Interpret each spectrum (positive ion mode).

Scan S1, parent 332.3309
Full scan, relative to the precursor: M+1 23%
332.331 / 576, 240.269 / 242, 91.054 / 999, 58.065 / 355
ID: Benzyl-dimethyl-tetradecylammonium, CCCCCCCCCCCCCC[N+](C)(C)Cc1ccccc1 or a close isomer (C23H42N, [M]+). Class: Benzene and substituted derivatives. Retention 629 s. CE 50.
Possible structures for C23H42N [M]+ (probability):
  Benzyl-dimethyl-tetradecylammonium, CCCCCCCCCCCCCC[N+](C)(C)Cc1ccccc1 0.97
  something else 0.03
Annotated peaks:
  58.065: C3H8N+
  91.054: C7H7+
  240.269: C16H34N+ loss of C7H8
  332.331: precursor

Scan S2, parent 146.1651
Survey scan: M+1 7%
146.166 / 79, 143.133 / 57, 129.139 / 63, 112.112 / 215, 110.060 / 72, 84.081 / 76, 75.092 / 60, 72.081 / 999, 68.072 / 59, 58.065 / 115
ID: [M+H]+ of spermidine (C7H19N3); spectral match. NCCCCNCCCN. (Organic nitrogen compounds > Organonitrogen compounds). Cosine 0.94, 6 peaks. Retention 629 s. CE 50.
Annotated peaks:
  58.065: C3H8N+ loss of C4H12N2
  72.081: C4H10N+ (piece *CCCCN)
  75.092: C3H11N2+ loss of C4H9N
  129.139: C7H17N2+ loss of NH3
  146.166: precursor

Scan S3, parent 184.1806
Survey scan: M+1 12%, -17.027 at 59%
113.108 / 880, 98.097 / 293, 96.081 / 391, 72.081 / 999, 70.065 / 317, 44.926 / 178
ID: Likely formula C10H21N3 ([M+H]+, ion C10H22N3+). Retention 630 s. CE 50.
Possible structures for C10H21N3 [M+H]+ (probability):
  N'-(3,4,5,6-tetrahydro-2H-azepin-7-yl)butane-1,4-diamine, NCCCCNC1=NCCCCC1 0.18
  something else 0.82
Annotated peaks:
  70.065: C4H8N+
  72.081: C4H10N+
  96.081: C6H10N+ loss of C4H12N2
  98.097: C6H12N+ loss of C4H10N2
  113.108: C6H13N2+ loss of C4H9N

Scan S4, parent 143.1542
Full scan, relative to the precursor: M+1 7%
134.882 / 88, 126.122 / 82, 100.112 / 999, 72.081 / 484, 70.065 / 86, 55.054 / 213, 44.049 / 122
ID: Ion formula C8H19N2+; adduct and structure open. Retention 627 s. CE 50.
Annotated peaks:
  44.049: C2H6N+ loss of C6H13N
  55.054: C4H7+ loss of C4H12N2
  70.065: C4H8N+ loss of C4H11N
  72.081: C4H10N+ loss of C4H9N
  100.112: C6H14N+ loss of C2H5N

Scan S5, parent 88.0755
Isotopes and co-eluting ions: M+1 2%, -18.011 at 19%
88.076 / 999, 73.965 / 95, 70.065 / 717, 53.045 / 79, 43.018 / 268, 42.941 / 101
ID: Ion formula C4H10NO+; adduct and structure open. Possibly formed in the source. Retention 630 s. CE 50.
Annotated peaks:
  43.018: C2H3O+ loss of C2H7N
  70.065: C4H8N+ loss of H2O
  88.076: precursor

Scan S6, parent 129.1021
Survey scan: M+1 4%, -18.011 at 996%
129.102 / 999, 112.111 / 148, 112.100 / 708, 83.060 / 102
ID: Ion formula C6H13N2O+; adduct and structure open. Retention 628 s. CE 50.
Possible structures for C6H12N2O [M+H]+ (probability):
  1-oxido-4-aza-1-azoniabicyclo[2.2.2]octane, [O-][N+]12CCN(CC1)CC2 0.22
  6-hydroxy-1,6-diazabicyclo[3.2.1]octane, ON1CN2CCCC1C2 0.04
  something else 0.74
Annotated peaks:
  83.060: C4H7N2+ loss of C2H6O
  129.102: precursor

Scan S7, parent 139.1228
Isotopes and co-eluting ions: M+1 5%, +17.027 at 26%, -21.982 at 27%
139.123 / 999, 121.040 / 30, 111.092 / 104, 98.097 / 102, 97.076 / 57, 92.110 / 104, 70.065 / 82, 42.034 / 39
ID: Ion formula C8H15N2+; adduct and structure open. Retention 628 s. CE 50.
Annotated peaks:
  42.034: C2H4N+ loss of C6H11N
  70.065: C4H8N+ loss of C4H7N
  97.076: C5H9N2+ loss of C3H6
  98.097: C6H12N+ loss of C2H3N
  111.092: C6H11N2+ loss of C2H4
  139.123: precursor

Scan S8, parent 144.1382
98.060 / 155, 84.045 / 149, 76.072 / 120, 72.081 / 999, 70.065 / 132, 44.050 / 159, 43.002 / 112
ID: Ion formula C8H18NO+; adduct and structure open. Retention 629 s. CE 50.
Annotated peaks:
  44.050: C2H6N+
  70.065: C4H8N+ loss of C4H10O
  72.081: C4H10N+ loss of C4H8O

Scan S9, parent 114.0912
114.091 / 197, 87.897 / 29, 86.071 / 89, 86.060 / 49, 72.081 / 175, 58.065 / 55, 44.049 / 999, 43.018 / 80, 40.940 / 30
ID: Ion formula C6H12NO+; adduct and structure open. Retention 628 s. CE 50.
Annotated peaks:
  43.018: C2H3O+ loss of C4H9N
  44.049: C2H6N+ loss of C4H6O
  58.065: C3H8N+ loss of C3H4O
  72.081: C4H10N+ loss of C2H2O
  86.060: C4H8NO+ loss of C2H4
  114.091: precursor

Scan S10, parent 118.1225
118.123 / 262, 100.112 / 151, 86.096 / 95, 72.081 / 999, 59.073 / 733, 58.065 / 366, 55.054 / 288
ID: Ion formula C6H16NO+; adduct and structure open. Class: Organonitrogen compounds. Retention 629 s. CE 50.
Possible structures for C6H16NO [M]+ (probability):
  2-methylcholine, CC(O)C[N+](C)(C)C 0.10
  something else 0.90
Annotated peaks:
  55.054: C4H7+ loss of C2H9NO
  58.065: C3H8N+ loss of C3H8O
  72.081: C4H10N+ loss of C2H6O
  86.096: C5H12N+ loss of CH4O
  100.112: C6H14N+ loss of H2O
  118.123: precursor

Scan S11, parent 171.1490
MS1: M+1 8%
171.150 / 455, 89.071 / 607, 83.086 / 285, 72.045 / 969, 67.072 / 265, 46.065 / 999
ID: [M+H]+ of C9H18N2O: 3-Cyclohexyl-1,1-dimethylurea, CN(C)C(=O)NC1CCCCC1. Class: Organic carbonic acids and derivatives. Retention 627 s. CE 50.
Possible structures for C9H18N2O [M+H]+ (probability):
  3-Cyclohexyl-1,1-dimethylurea, CN(C)C(=O)NC1CCCCC1 0.91
  something else 0.09
Annotated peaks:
  46.065: C2H8N+
  72.045: C3H6NO+ loss of C6H13N
  83.086: C6H11+ (piece *C1CCCCC1)
  89.071: C3H9N2O+ loss of C6H10
  171.150: precursor

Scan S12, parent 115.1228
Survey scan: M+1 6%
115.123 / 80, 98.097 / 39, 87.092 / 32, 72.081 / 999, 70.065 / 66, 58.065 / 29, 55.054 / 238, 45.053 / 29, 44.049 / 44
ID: Likely formula C6H14N2 ([M+H]+, ion C6H15N2+). Retention 626 s. CE 50.
Possible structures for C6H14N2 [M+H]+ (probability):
  2,4,5-trimethylimidazolidine, CC1NC(C)C(C)N1 0.05
  2-methyl-1,3-diazepane, CC1NCCCCN1 0.04
  N'-ethenylbutane-1,4-diamine, C=CNCCCCN 0.04
  2-(aziridin-1-yl)-2-methylpropan-1-amine, CC(C)(CN)N1CC1 0.03
  something else 0.84
Annotated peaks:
  44.049: C2H6N+ loss of C4H9N
  55.054: C4H7+ loss of C2H8N2
  70.065: C4H8N+ loss of C2H7N
  72.081: C4H10N+ loss of C2H5N
  115.123: precursor

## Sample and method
Source: Homo sapiens (uninfected)
Mass spectrometer: Thermo Orbitrap Exploris 240
Sample metadata: time: 12 h; health: uninfected; dose: 41 µM; material: red blood cells; chromatography: HILIC; Atlantis Premier BEH Z-HILIC (100 x 2.1mm, 1.7um)
Project: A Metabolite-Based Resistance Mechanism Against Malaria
